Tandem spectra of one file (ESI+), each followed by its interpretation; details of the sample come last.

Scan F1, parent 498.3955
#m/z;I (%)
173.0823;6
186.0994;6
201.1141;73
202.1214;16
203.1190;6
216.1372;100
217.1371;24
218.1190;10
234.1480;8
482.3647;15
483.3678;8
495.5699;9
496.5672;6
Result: Unassigned. RT = 10.6 min

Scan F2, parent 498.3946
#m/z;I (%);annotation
188.1071;36;C12H14NO+
189.1103;8;
216.1380;100;C14H18NO+
217.1407;16;
218.1168;25;C13H16NO2+
219.1216;8;
234.1483;87;C14H20NO2+
235.1525;16;
482.3615;4;C31H48NO3+ (loss of CH4)
495.5710;3;
498.3896;4;precursor
Result: Ion formula probably C32H52NO3+. Confidence 0.59. RT = 10.7 min

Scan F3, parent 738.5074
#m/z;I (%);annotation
95.0853;3;
121.1016;3;
123.1168;2;
135.1165;3;
184.0735;7;C5H15NO4P+
261.2204;4;
263.2372;6;C18H31O+
304.2653;3;
306.2781;4;
335.2601;3;
337.2723;4;
597.4880;100;C39H65O4+
598.4910;49;
599.4949;10;
Result: Composition C41H73NO8P+; not identified further. Confidence 1.00. RT = 10.1 min

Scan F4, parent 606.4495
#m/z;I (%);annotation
104.1073;20;C5H14NO+
124.9953;2;
184.0730;100;C5H15NO4P+
185.0745;4;
258.1097;3;
588.4357;7;C32H63NO6P+ (loss of H2O)
589.4466;2;
606.4501;47;precursor
Result: Fragments are those of a lysophosphatidylcholine. Mass fits LPC 24:1, C32H64NO7P, as [M+H]+. RT = 9.1 min

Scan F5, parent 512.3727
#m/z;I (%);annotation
86.0968;11;C5H12N+
97.1002;3;
104.1066;100;C5H14NO+
105.1089;6;
124.9989;14;C2H6O4P+
166.0650;3;
181.0256;7;C5H10O5P+
184.0734;100;C5H15NO4P+
185.0779;9;
337.2715;10;
338.2790;2;
480.3552;2;
509.3434;3;
512.3706;99;precursor
Result: Ion C25H55NO7P+, likely [M+H]+ of C25H54NO7P; structure open. Confidence 0.98. RT = 6.9 min.
Candidates for C25H54NO7P [M+H]+, with the chance of each: 1-O-(2-methoxyhexadecyl)-glycerol-3-phosphocholine, CCCCCCCCCCCCCCC(COCC(O)COP(=O)([O-])OCC[N+](C)(C)C)OC 0.47 | something else 0.53

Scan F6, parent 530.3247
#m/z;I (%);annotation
81.0698;6;C6H9+
95.0860;9;C7H11+
121.1008;5;C9H13+
133.1018;8;C10H13+
175.1479;6;C13H19+
184.0719;8;
263.2346;17;
315.2688;6;C22H35O+
339.2926;11;C24H37N+•
358.3096;23;C24H40NO+
359.3160;10;C21H43O4+
389.3047;100;C25H41O3+
390.3097;43;
473.2625;7;
Result: Composition C27H49NO7P+; not identified further. Confidence 1.00. RT = 7.2 min

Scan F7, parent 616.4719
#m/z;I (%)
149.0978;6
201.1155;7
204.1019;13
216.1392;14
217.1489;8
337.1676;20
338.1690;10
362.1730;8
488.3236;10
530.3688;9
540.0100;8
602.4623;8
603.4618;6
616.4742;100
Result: Unknown. RT = 12.4 min

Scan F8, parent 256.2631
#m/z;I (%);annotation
69.0709;3;
70.0645;6;C4H8N+
83.0878;4;
84.0801;13;C5H10N+
95.0856;4;C7H11+
97.1002;4;C7H13+
98.0948;3;
238.2525;27;C16H32N+ (loss of H2O)
239.2604;4;
256.2632;100;precursor
Result: Composition C16H34NO+; not identified further. Possibly formed in the source. Confidence 1.00. RT = 9.3 min

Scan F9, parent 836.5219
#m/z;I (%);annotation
93.0700;3;
105.0702;3;
119.0868;4;
131.0868;3;
143.0852;3;
184.0732;43;C5H15NO4P+
185.0766;3;
201.1613;3;
354.2789;7;C24H36NO+
385.2759;4;
575.5000;5;C37H67O4+
695.5032;100;C47H67O4+
696.5049;58;
697.5087;18;
Result: Composition C49H75NO8P+; not identified further. Confidence 0.97. RT = 10.0 min

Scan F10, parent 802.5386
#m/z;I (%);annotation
184.0730;100;C5H15NO4P+
185.0771;5;
659.5985;24;
660.6011;12;
661.6052;3;
782.5710;3;
802.5356;6;precursor
Result: [M+H]+ of PC 38:8, C46H76NO8P (rule-based lipid annotation). RT = 9.8 min

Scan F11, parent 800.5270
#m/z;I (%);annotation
184.0731;100;C5H15NO4P+
185.0773;7;
186.0772;2;
263.2368;2;
659.5974;27;
660.6022;13;
661.6021;2;
779.5363;4;
780.5491;2;
800.5244;5;precursor
Result: Fragments are those of a phosphatidylcholine. Mass fits PC 38:9, C46H74NO8P, as [M+H]+. RT = 9.5 min

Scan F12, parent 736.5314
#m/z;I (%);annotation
184.0727;35;C5H15NO4P+
264.2640;2;
282.2813;5;
300.2935;2;
536.5121;2;
554.5136;12;C34H68NO4+
555.5140;4;
572.5247;3;
595.4736;2;C39H63O4+
597.4869;4;
619.4637;3;
733.5635;4;
734.5649;5;
736.5347;100;precursor
Result: Level 3: PC O-34:6 | C42H74NO7P | [M+H]+. Only the total of carbons and double bonds is known. RT = 9.9 min

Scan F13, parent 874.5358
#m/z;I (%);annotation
86.0973;8;C5H12N+
146.9809;43;C2H5NaO4P+
184.0733;100;
185.0773;16;
487.2223;8;
669.4836;12;
691.4690;94;
692.4737;55;
693.4746;10;
736.5415;13;
815.4659;37;
816.4634;27;
817.4697;9;
874.5369;75;precursor
Result: Composition C50H78NNaO8P+; not identified further. Likely class: Glycerophospholipids. Confidence 0.97. RT = 10.0 min

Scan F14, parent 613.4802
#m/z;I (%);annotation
95.0860;11;C7H11+
109.1026;13;
119.0849;12;C9H11+
121.1012;11;C9H13+
147.1165;13;C11H15+
149.1314;11;C11H17+
161.1338;11;
187.1471;10;C14H19+
259.2055;19;C18H27O+
261.2189;17;
335.2583;45;C21H35O3+
337.2756;12;
595.4705;15;C39H63O4+ (loss of H2O)
613.4825;100;precursor
Result: Ion C39H65O5+, likely [M+H]+ of C39H64O5; structure open. Confidence 0.94. RT = 9.6 min

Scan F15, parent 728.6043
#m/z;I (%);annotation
184.0734;5;
252.2693;12;
264.2685;100;C18H34N+
265.2719;18;
266.2777;3;
282.2794;16;C18H36NO+
283.2844;3;
530.5292;9;C36H68NO+
531.5320;4;
548.5380;24;C36H70NO2+
549.5449;7;
603.5431;3;
710.5914;9;C42H80NO7+ (loss of H2O)
711.5951;6;
Result: hexosylceramide; HexCer 18:1;O2/18:0; C42H81NO8; [M+H]+. RT = 11.0 min

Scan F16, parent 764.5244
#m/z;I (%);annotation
120.9655;9;
164.0070;20;
184.0728;58;C5H15NO4P+
185.0760;5;
226.9527;11;
599.5070;9;
600.5053;6;
621.4871;24;
622.4907;10;
623.5042;100;C41H67O4+
624.5070;39;
625.5157;10;C41H69O4+
719.4601;14;C41H68O8P+ (loss of C2H7N)
762.5059;23;
Result: Composition C43H75NO8P+; not identified further. Confidence 0.99. RT = 13.2 min

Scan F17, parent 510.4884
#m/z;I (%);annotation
252.2673;10;C17H34N+
253.2728;3;
264.2685;100;C18H34N+
265.2714;26;
282.2802;13;
283.2824;4;
492.4786;3;
Result: Cer 18:1;O2/14:0, C32H63NO3, [M+H]+; ceramide by its class-specific fragments. RT = 10.8 min

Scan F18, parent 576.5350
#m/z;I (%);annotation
81.0687;19;C6H9+
95.0864;16;
123.1149;12;
136.1117;12;C9H14N+
145.1007;16;C11H13+
173.1343;12;
257.2264;62;C19H29+
258.2307;14;
274.2519;100;C19H32N+
275.2370;27;C19H31O+
284.2949;48;C18H38NO+
285.2992;12;
292.2613;24;
558.5261;12;
Result: Ion C37H70NO3+, likely [M+H]+ of C37H69NO3; structure open. Confidence 0.94. RT = 11.5 min

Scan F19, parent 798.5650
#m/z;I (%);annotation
184.0732;100;C5H15NO4P+
185.0761;7;
659.5973;17;C43H79O4+
660.5997;9;
780.5537;13;C44H79NO8P+ (loss of H2O)
781.5594;7;
Result: [M+H]+ of PC 36:4;O, C44H80NO9P. Confidence 0.92. RT = 9.3 min

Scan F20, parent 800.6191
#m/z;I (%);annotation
184.0733;100;C5H15NO4P+
185.0759;9;
306.2781;4;C20H36NO+
659.5998;57;
660.5990;34;
661.6088;10;C43H81O4+
797.5679;4;
797.6258;6;
Result: Composition C45H87NO8P+; not identified further. Likely class: Glycerophospholipids. Confidence 1.00. RT = 8.7 min

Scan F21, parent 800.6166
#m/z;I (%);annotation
81.0708;3;
123.1143;3;
184.0726;100;C5H15NO4P+
185.0786;9;
263.2376;4;
306.2834;3;
323.3251;3;
441.2943;4;
659.5983;94;C43H79O4+
660.6008;45;
661.6003;12;
780.5587;3;
797.6234;4;
798.5699;5;
Result: Composition C45H87NO8P+; not identified further. Confidence 1.00. RT = 9.1 min

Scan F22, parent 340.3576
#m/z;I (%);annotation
71.0494;1;C4H7O+
88.0756;11;C4H10NO+
89.0798;1;
184.0735;1;
264.2702;1;
270.3176;1;
338.3413;1;
340.3574;100;precursor
Result: Ion C22H46NO+, likely [M+H]+ of C22H45NO; structure open. Confidence 0.96. RT = 10.0 min.
Candidates for C22H45NO [M+H]+, with the chance of each: N-octadecylbutanamide, CCCCCCCCCCCCCCCCCCNC(=O)CCC 0.11 | 4-octadecylmorpholine, CCCCCCCCCCCCCCCCCCN1CCOCC1 0.06 | 2-methyl-N-octadecylpropanamide, CCCCCCCCCCCCCCCCCCNC(=O)C(C)C 0.03 | something else 0.80

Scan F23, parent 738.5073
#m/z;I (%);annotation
131.0861;5;C10H11+
145.1042;6;
184.0719;9;
239.2344;8;
282.2829;4;
313.2744;33;C19H37O3+
314.2753;8;
328.2611;7;
359.2604;4;
597.4879;100;C39H65O4+
598.4930;39;
599.4976;20;
600.5094;7;
683.4630;5;C38H68O8P+ (loss of C3H5N)
Result: Composition C41H73NO8P+; not identified further. Confidence 1.00. RT = 10.6 min

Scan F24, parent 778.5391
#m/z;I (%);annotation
184.0732;100;C5H15NO4P+
185.0771;6;
776.5636;27;
778.5421;9;precursor
Result: Lipid: PC 36:6 (C44H76NO8P, [M+H]+). RT = 10.4 min

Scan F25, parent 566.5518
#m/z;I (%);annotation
236.2369;4;
252.2705;9;
264.2692;100;C18H34N+
265.2729;30;
282.2824;19;
283.2827;3;
530.5334;3;
548.5400;4;C36H70NO2+ (loss of H2O)
549.5503;3;
Result: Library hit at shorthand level: Cer 18:1;O2/18:0 | C36H71NO3 | [M+H]+. Double-bond positions are not determined. RT = 12.1 min

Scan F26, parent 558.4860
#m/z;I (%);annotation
416.3914;7;
540.4786;20;C36H62NO2+ (loss of H2O)
541.4817;10;
542.4797;2;
558.4891;100;precursor
Result: Composition C36H64NO3+; not identified further. Confidence 0.98. RT = 11.9 min

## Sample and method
Source given for the study: food metagenome
MS platform: maXis
Run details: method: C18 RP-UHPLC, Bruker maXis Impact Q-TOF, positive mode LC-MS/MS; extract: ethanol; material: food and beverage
Dataset: Global Foodomics dataset 3500
Keywords: food
MassIVE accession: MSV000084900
